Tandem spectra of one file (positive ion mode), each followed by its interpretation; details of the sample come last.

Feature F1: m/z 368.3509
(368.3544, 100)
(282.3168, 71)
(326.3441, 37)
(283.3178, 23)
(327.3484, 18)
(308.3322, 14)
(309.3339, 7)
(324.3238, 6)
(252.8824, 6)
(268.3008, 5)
Composition C23H46NO2+; not identified further. Confidence 0.99. Elutes at 7.8 min.
Peak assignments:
268.3008 = C18H38N+
282.3168 = C19H40N+
308.3322 = C21H42N+
324.3238 = C21H42NO+
326.3441 = C21H44NO+
368.3544 = precursor

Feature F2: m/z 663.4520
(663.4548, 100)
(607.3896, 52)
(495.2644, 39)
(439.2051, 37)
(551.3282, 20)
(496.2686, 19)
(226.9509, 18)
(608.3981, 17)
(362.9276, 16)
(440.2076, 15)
Composition C42H64O4P+; not identified further. Confidence 0.98. Elutes at 8.6 min.
Possible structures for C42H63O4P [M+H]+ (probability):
0.22 Tris(2,4-di-tert-butylphenyl)phosphate, CC(C)(C)c1ccc(OP(=O)(Oc2ccc(C(C)(C)C)cc2C(C)(C)C)Oc2ccc(C(C)(C)C)cc2C(C)(C)C)c(C(C)(C)C)c1
0.78 other
Peak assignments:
439.2051 = C26H32O4P+
495.2644 = C30H40O4P+
551.3282 = C34H48O4P+
607.3896 = C38H56O4P+
663.4548 = precursor

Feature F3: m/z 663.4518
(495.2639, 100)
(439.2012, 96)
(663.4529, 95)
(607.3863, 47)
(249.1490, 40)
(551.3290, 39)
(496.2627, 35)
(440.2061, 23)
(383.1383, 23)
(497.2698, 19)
Composition C42H64O4P+; not identified further. Confidence 0.98. Elutes at 10.3 min.
Possible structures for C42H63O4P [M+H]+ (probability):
0.22 Tris(2,4-di-tert-butylphenyl)phosphate, CC(C)(C)c1ccc(OP(=O)(Oc2ccc(C(C)(C)C)cc2C(C)(C)C)Oc2ccc(C(C)(C)C)cc2C(C)(C)C)c(C(C)(C)C)c1
0.04 tris(2,6-ditert-butylphenyl) phosphate, CC(C)(C)c1cccc(C(C)(C)C)c1OP(=O)(Oc1c(C(C)(C)C)cccc1C(C)(C)C)Oc1c(C(C)(C)C)cccc1C(C)(C)C
0.74 other
Peak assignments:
383.1383 = C22H24O4P+
439.2012 = C26H32O4P+
495.2639 = C30H40O4P+
551.3290 = C34H48O4P+
607.3863 = C38H56O4P+
663.4529 = precursor

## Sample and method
Organism or sample type: Cyanobacteria
Acquired on: maXis
Preparation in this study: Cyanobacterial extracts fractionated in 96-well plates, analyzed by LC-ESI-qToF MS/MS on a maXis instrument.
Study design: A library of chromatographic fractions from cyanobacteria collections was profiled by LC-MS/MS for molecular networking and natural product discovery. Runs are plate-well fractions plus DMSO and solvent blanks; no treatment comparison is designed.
This injection: method: LC-ESI-qToF MS/MS, maXis
Project: Cyanobacteria
